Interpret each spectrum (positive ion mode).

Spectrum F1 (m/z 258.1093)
81.0705  3.7; 86.0968  3.2; 104.1070  100.0 "C5H14NO+"; 105.1099  2.7; 113.9632  7.5; 124.9997  3.9; 130.1612  2.0; 131.0484  16.3; 160.9890  2.6; 163.0756  3.2
184.0732  4.2 "C5H15NO4P+"; 211.9148  2.3; 258.1103  10.6 "C8H21NO6P+ precursor"
-> Composition C8H21NO6P+; not identified further. Likely class: Glycerophospholipids. Estimated probability 0.99. Retention 220 s.

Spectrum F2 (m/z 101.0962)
53.0392  5.6 "C4H5+"; 54.0682  3.4; 55.0184  4.3; 55.0550  100.0 "C4H7+"; 57.0705  5.4 "C4H9+"; 58.0657  6.2; 59.0498  54.5 "C3H7O+"; 73.0289  6.5; 73.0654  5.9 "C4H9O+"; 74.0606  9.7
74.0969  20.6; 83.0496  73.0; 84.0447  4.1; 94.0215  3.9
-> Ion C6H13O+, likely [M+H]+ of C6H12O; structure open. Estimated probability 0.97. Retention 337 s.
Candidates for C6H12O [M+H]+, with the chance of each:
- 3-Hexen-1-ol, CCC=CCCO: 0.27
- 1-hexen-3-ol, C=CC(O)CCC: 0.07
- Methyl isobutyl ketone, CC(=O)CC(C)C: 0.06
- 3-Methyl-1-penten-3-ol, C=CC(C)(O)CC: 0.05
- other: 0.55

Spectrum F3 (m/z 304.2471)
69.0705  87.4 "C5H9+"; 83.0857  2.6; 111.1169  100.0 "C8H15+"; 112.1203  6.9; 137.0596  27.1 "C8H9O2+"; 138.0632  10.5; 148.8177  2.2; 199.1698  3.0; 253.8802  8.8
-> Composition C16H34NO4+; not identified further. Likely class: Carboxylic acids and derivatives. Estimated probability 1.00. Retention 401 s.

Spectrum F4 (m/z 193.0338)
59.0498  19.2; 68.9976  16.1 "C3HO2+"; 111.0077  43.5 "C5H3O3+"; 119.0493  7.4; 129.0180  100.0 "C5H5O4+"; 133.0648  2.3; 133.9280  2.8; 135.0436  2.2; 139.0022  81.9; 140.0056  2.4
157.0127  19.5 "C6H5O5+"; 164.9837  11.0; 174.0553  2.2
-> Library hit: Citric acid; C6H8O7; [M+H]+; O=C(O)CC(O)(CC(=O)O)C(=O)O. Belongs to Carboxylic acids and derivatives. Retention 177 s.

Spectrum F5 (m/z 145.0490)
55.0184  8.9 "C3H3O+"; 57.0340  8.6 "C3H5O+"; 61.0288  8.2 "C2H5O2+"; 69.0340  55.6 "C4H5O+"; 71.0497  14.0 "C4H7O+"; 73.0653  2.4; 81.0339  14.0 "C5H5O+"; 81.0703  12.3; 83.0857  2.7; 85.0287  100.0 "C4H5O2+"
85.9455  2.9; 90.9035  2.8; 97.0286  36.4 "C5H5O2+"; 98.9845  2.7; 99.0442  29.2 "C5H7O2+"; 100.1122  32.6; 103.9560  8.4; 108.9139  8.4; 109.0284  10.3 "C6H5O2+"; 109.1012  3.6
121.9661  6.0; 122.0192  3.6; 126.9722  7.7; 127.0387  12.2 "C6H7O3+"; 127.0747  3.3; 127.1116  8.7; 128.0191  6.5; 145.0496  13.4 "C6H9O4+ precursor"
-> Composition C6H9O4+; not identified further. Estimated probability 0.99. Retention 209 s.

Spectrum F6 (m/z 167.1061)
57.0341  4.7 "C3H5O+"; 67.0550  13.9 "C5H7+"; 69.0342  15.1 "C4H5O+"; 71.0496  5.4 "C4H7O+"; 73.0289  3.4; 79.0546  6.6 "C6H7+"; 81.0704  35.4 "C6H9+"; 85.0291  4.9 "C4H5O2+"; 91.0547  7.0 "C7H7+"; 93.0703  39.1 "C7H9+"
95.0497  5.4 "C6H7O+"; 95.0858  24.5 "C7H11+"; 99.0445  15.1 "C5H7O2+"; 105.0700  14.7 "C8H9+"; 107.0856  100.0 "C8H11+"; 108.0888  4.0; 109.0649  32.3 "C7H9O+"; 109.1012  46.7 "C8H13+"; 111.0440  8.3 "C6H7O2+"; 111.0808  13.9 "C7H11O+"
117.0549  6.9; 123.0808  19.1 "C8H11O+"; 123.1168  57.0 "C9H15+"; 128.9507  8.0; 133.1008  35.5; 135.0648  4.6; 141.0549  3.2; 151.1117  27.8
-> Ion C10H15O2+, likely [M+H]+ of C10H14O2; structure open. Estimated probability 0.76. Retention 339 s.
Candidates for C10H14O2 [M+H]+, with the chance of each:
- Nepetalactone, CC1=COC(=O)C2C(C)CCC12: 0.07
- Wine lactone, CC1=CC2OC(=O)C(C)C2CC1: 0.04
- other: 0.89

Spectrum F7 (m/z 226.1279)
57.0340  7.2 "C3H5O+"; 59.0497  9.6 "C3H7O+"; 61.0289  6.2 "C2H5O2+"; 69.0340  10.3 "C4H5O+"; 71.0134  6.3 "C3H3O2+"; 85.0289  100.0 "C4H5O2+"; 93.0701  7.8 "C7H9+"; 95.0859  13.4 "C7H11+"; 97.0288  27.0 "C5H5O2+"; 98.9845  26.7
100.0756  11.5; 102.0551  6.4; 103.0391  44.3 "C4H7O3+"; 105.0337  8.0 "C7H5O+"; 107.0860  9.0; 109.0289  9.8 "C6H5O2+"; 109.1013  12.3; 114.0914  31.1; 121.1003  6.0; 124.0391  48.4
127.0389  36.5 "C6H7O3+"; 141.0908  10.5; 145.0496  27.5 "C6H9O4+"; 149.1324  6.4; 151.0279  12.5; 167.0699  11.5; 190.8782  8.3; 208.8860  16.1
-> Composition C8H20NO6+; not identified further. Likely class: Organooxygen compounds. Estimated probability 1.00. Retention 148 s.

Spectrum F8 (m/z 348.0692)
97.0287  3.1; 98.9844  3.5; 104.1072  3.0; 127.0159  2.3; 130.0500  2.8; 136.0614  100.0 "C5H6N5+"; 137.0460  2.4; 148.0604  10.2 "C5H10NO4+"; 152.0560  11.8; 153.0598  2.7
250.8795  14.5; 268.8895  17.0
-> Ion C10H15N5O7P+, likely [M+H]+ of C10H14N5O7P; structure open. Likely class: Purine nucleotides. Estimated probability 0.96. Retention 160 s.
Candidates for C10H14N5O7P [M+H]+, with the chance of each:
- 2'-Adenylic acid, Nc1ncnc2c1ncn2C1OC(CO)C(O)C1OP(=O)(O)O: 0.48
- 3'-AMP, Nc1ncnc2c1ncn2C1OC(CO)C(OP(=O)(O)O)C1O: 0.12
- Nc1ncnc2c1ncn2C1OC(CO)C2OP(O)(O)(O)OC21: 0.06
- adenosine 5'-monophosphate, Nc1ncnc2c1ncn2C1OC(COP(=O)(O)O)C(O)C1O: 0.04
- Nc1ncnc2c1ncn2C1OC(CO)C(O)(P(=O)(O)O)C1O: 0.04
- other: 0.26

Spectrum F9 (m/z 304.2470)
55.0548  2.4; 69.0704  93.0 "C5H9+"; 70.0738  2.0; 83.0859  2.2; 111.0729  2.3; 111.1169  100.0 "C8H15+"; 159.0920  2.0; 199.1691  2.7; 213.7950  2.4; 253.8785  2.5
-> Composition C16H34NO4+; not identified further. Likely class: Carboxylic acids and derivatives. Estimated probability 1.00. Retention 435 s.

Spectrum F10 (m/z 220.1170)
67.0547  3.0 "C5H7+"; 70.0292  4.9 "C3H4NO+"; 72.0449  23.1 "C3H6NO+"; 85.0652  8.5 "C5H9O+"; 86.0969  3.5 "C5H12N+"; 90.0552  100.0 "C3H8NO2+"; 98.0238  10.4 "C4H4NO2+"; 103.0756  3.6 "C5H11O2+ (piece *C(O)C(C)(C)CO)"; 116.0342  16.2 "C4H6NO3+ (piece *C(=O)NCCC(=O)O)"; 124.0756  11.8 "C7H10NO+"
142.0863  3.1 "C7H12NO2+"; 160.0967  4.3 "C7H14NO3+ (piece *CNC(=O)C(O)C(C)(C)CO)"; 166.0864  5.1 "C9H12NO2+"; 174.1124  4.7 "C8H16NO3+"; 184.0962  37.9 "C9H14NO3+"; 202.1068  49.1 "C9H16NO4+"; 220.1172  31.9 "C9H18NO5+ precursor"
-> pantothenic acid, C9H17NO5, [M+H]+, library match (level 2). SMILES CC(C)(CO)C(O)C(=O)NCCC(=O)O Regioisomers cannot be ruled out by MS2. Belongs to Organic oxygen compounds > Organooxygen compounds. Retention 144 s.

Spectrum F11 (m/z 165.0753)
58.0736  3.7; 59.0498  34.4 "C3H7O+"; 69.0340  49.7 "C4H5O+"; 72.9180  5.0; 72.9376  20.2; 73.0653  100.0 "C4H9O+"; 74.9533  5.0; 76.0225  3.5; 83.0496  9.1 "C5H7O+"; 84.9602  8.3
85.0287  7.9 "C4H5O2+"; 87.0445  20.4 "C4H7O2+"; 89.0601  7.8 "C4H9O2+"; 90.9480  47.0; 113.9347  7.5; 118.9426  52.0; 136.9527  7.4; 143.0759  4.1; 146.9733  5.1; 147.0652  6.5 "C6H11O4+"
147.1161  5.0
-> Ion C6H13O5+, likely [M+H]+ of C6H12O5; structure open. Estimated probability 0.92. Retention 219 s.
Candidates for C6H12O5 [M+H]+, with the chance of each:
- Rhamnose, CC1OC(O)C(O)C(O)C1O: 0.06
- 1,5-anhydro-glucitol, OCC1OCC(O)C(O)C1O: 0.06
- 2-deoxyglucose, O=CCC(O)C(O)C(O)CO: 0.06
- Rhamnofuranose, CC(O)C1OC(O)C(O)C1O: 0.05
- Arabino-2-deoxyhexose, OCC1OC(O)CC(O)C1O: 0.05
- other: 0.72

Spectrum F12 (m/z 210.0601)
68.9976  3.3 "C3HO2+"; 111.0077  22.6 "C5H3O3+"; 129.0180  100.0 "C5H5O4+"; 130.0210  3.5; 139.0022  50.5; 140.0056  2.3; 147.0285  12.6 "C5H7O5+"; 149.0595  3.0; 157.0128  28.0 "C6H5O5+"; 175.0230  4.5 "C6H7O6+"
-> Neutral formula C6H8O7 ([M+NH4]+); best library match Citric acid, SMILES O=C(O)CC(O)(CC(=O)O)C(=O)O. (Organic acids and derivatives / Carboxylic acids and derivatives). Retention 165 s.

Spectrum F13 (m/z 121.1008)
58.0292  4.7; 59.0497  11.4; 61.0833  5.9; 72.9212  6.8; 79.0546  40.3 "C6H7+"; 84.9601  61.1; 91.0544  14.0 "C7H7+"; 93.0701  100.0 "C7H9+"; 94.0653  6.8; 95.0496  8.7
105.0337  7.8; 105.1276  6.8; 113.9391  7.7; 121.1012  26.9 "C9H13+ precursor"
-> Composition C9H13+; not identified further. Another ion of the same compound would help confirm this. Estimated probability 0.97. Retention 180 s.

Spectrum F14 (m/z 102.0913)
53.0631  2.4; 56.0500  3.1 "C3H6N+"; 58.0658  5.5 "C3H8N+"; 60.0449  12.5 "C2H6NO+"; 64.9578  2.6; 74.0607  22.9 "C3H8NO+"; 74.0968  32.5 "C4H12N+"; 84.0530  3.6; 85.0288  19.4; 102.0915  100.0 "C5H12NO+ precursor"
-> Composition C5H12NO+; not identified further. Likely class: Carboxylic acids and derivatives. Estimated probability 1.00. Retention 178 s.

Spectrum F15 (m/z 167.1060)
57.0341  6.5 "C3H5O+"; 67.0548  13.3 "C5H7+"; 69.0339  22.0 "C4H5O+"; 69.0703  4.3 "C5H9+"; 79.0546  10.8 "C6H7+"; 81.0702  38.2 "C6H9+"; 91.0543  5.7 "C7H7+"; 93.0702  34.2 "C7H9+"; 95.0857  25.5 "C7H11+"; 96.9609  4.0
99.0441  22.2 "C5H7O2+"; 105.0701  12.6 "C8H9+"; 107.0855  100.0 "C8H11+"; 109.0649  32.6 "C7H9O+"; 109.1010  44.1 "C8H13+"; 111.0441  11.4 "C6H7O2+"; 111.0807  12.2 "C7H11O+"; 117.0548  6.5; 123.0804  20.7 "C8H11O+"; 123.1165  52.3 "C9H15+"
124.1202  4.2; 127.0753  5.0 "C7H11O2+"; 128.9507  23.9; 133.1007  29.6; 135.0652  11.1; 141.0544  6.6; 151.0753  10.3 "C9H11O2+"; 151.1113  32.9
-> Ion C10H15O2+, likely [M+H]+ of C10H14O2; structure open. Estimated probability 0.75. Retention 229 s.
Candidates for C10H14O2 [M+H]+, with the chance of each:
- Nepetalactone, CC1=COC(=O)C2C(C)CCC12: 0.07
- Wine lactone, CC1=CC2OC(=O)C(C)C2CC1: 0.04
- other: 0.89

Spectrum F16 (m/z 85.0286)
55.0184  4.2 "C3H3O+"; 57.0342  14.6 "C3H5O+"; 57.0704  0.7; 65.0389  0.7; 67.0170  1.4 "C4H3O+"; 67.0548  5.3; 68.8920  0.6; 79.9580  0.7; 85.0288  100.0 "C4H5O2+ precursor"
-> Composition C4H5O2+; not identified further. Possibly formed in the source. Estimated probability 1.00. Retention 143 s.

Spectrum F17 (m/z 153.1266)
55.9349  8.9; 57.0342  22.2 "C3H5O+"; 59.0497  9.6 "C3H7O+"; 69.0340  100.0 "C4H5O+"; 71.0132  8.5; 71.0496  9.0 "C4H7O+"; 73.0653  44.1 "C4H9O+"; 78.9975  25.0; 81.0702  10.1 "C6H9+"; 89.0600  23.4
93.0702  15.5 "C7H9+"; 95.0858  8.1 "C7H11+"; 97.0078  14.0; 97.0650  13.2 "C6H9O+"; 99.0442  25.6; 106.9921  24.0; 107.0855  17.2 "C8H11+"; 107.9506  18.2; 109.1013  12.9 "C8H13+"; 111.0441  20.4
111.0804  8.3 "C7H11O+"; 117.0545  8.9; 117.0909  7.9; 125.0597  13.5; 135.1016  13.0; 135.1166  14.6 "C10H15+"; 135.9451  31.3; 153.1269  31.8 "C10H17O+ precursor"
-> Composition C10H17O+; not identified further. Estimated probability 1.00. Retention 219 s.

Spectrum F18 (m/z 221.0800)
133.0643  3.1; 147.0800  3.0; 157.0642  3.3; 161.0592  100.0 "C10H9O2+"; 162.0625  6.5; 175.0749  13.4 "C11H11O2+"; 203.0697  12.1 "C12H11O3+"; 221.0802  46.0 "C12H13O4+ precursor"
-> Composition C12H13O4+; not identified further. Estimated probability 1.00. Retention 437 s.

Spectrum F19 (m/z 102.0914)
56.0500  2.2 "C3H6N+"; 56.9654  2.9; 57.0704  3.8 "C4H9+"; 58.0657  5.0 "C3H8N+"; 60.0448  9.6 "C2H6NO+"; 72.0813  2.7 "C4H10N+"; 72.9199  2.1; 74.0605  20.5 "C3H8NO+"; 74.0969  26.1 "C4H12N+"; 84.0445  2.7
84.0527  2.1; 84.9600  9.1; 85.0285  16.5; 85.0650  1.9 "C5H9O+"; 88.9075  1.7; 90.0250  1.7; 102.0914  100.0 "C5H12NO+ precursor"
-> Composition C5H12NO+; not identified further. Estimated probability 0.96. Retention 209 s.

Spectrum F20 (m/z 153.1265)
57.0342  20.1 "C3H5O+"; 59.0498  5.5 "C3H7O+"; 69.0340  100.0 "C4H5O+"; 71.0132  5.4; 71.0496  8.8 "C4H7O+"; 73.0289  6.9; 73.0653  15.1 "C4H9O+"; 78.9977  4.9; 79.0546  3.5; 81.0703  4.4 "C6H9+"
83.0497  3.4; 89.0600  8.2; 93.0702  8.4 "C7H9+"; 95.0859  4.8 "C7H11+"; 97.0650  5.5 "C6H9O+"; 99.0443  23.0; 106.9921  5.3; 107.0855  8.7 "C8H11+"; 109.1013  6.4 "C8H13+"; 111.0441  10.7
111.0806  3.9; 117.0545  9.1; 125.0596  9.2; 135.0805  4.0; 135.1014  3.8; 135.1163  6.5 "C10H15+"; 135.9447  5.3; 153.1269  15.8 "C10H17O+ precursor"
-> Composition C10H17O+; not identified further. Estimated probability 1.00. Retention 161 s.

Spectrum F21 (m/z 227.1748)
55.0551  5.8 "C4H7+"; 69.0704  7.6 "C5H9+"; 79.0549  6.0 "C6H7+"; 81.9786  4.4; 82.9163  5.5; 87.0445  4.6 "C4H7O2+"; 93.0704  6.1 "C7H9+"; 95.0863  6.8 "C7H11+"; 96.0811  7.8 "C6H10N+"; 100.1124  26.5 "C6H14N+"
105.9354  4.7; 107.0859  9.5 "C8H11+"; 109.1011  6.4 "C8H13+"; 114.0914  67.3 "C6H12NO+"; 121.1012  6.1 "C9H13+"; 130.0076  6.1; 149.0597  7.9; 163.9398  10.7; 190.9409  5.5; 191.1435  5.6
209.1654  36.4 "C12H21N2O+"; 212.7839  5.1; 221.2519  5.5; 227.1752  100.0 "C12H23N2O2+ precursor"
-> Composition C12H23N2O2+; not identified further. Estimated probability 0.93. Retention 417 s.

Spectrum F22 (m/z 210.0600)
68.9976  3.5 "C3HO2+"; 111.0077  23.4 "C5H3O3+"; 129.0180  100.0 "C5H5O4+"; 130.0215  3.2; 139.0022  53.1; 147.0283  15.8 "C5H7O5+"; 157.0128  28.5 "C6H5O5+"; 175.0233  7.6 "C6H7O6+"
-> Neutral formula C6H8O7 ([M+NH4]+); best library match Citric acid, SMILES O=C(O)CC(O)(CC(=O)O)C(=O)O. No standard was run, so an isomer is possible. Class: Organic acids and derivatives > Carboxylic acids and derivatives. Retention 144 s.

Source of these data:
Organisms in the study include: Bacteria, Fungi
MS platform: Q Exactive Plus
Preparation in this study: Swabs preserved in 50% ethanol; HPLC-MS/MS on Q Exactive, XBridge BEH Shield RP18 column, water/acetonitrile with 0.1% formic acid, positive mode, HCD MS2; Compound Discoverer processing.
Sample: setting: high humidity chamber (94% relative humidity); material: building material coupon swab
Data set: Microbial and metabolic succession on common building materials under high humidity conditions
Tags: metabolomics, built environment
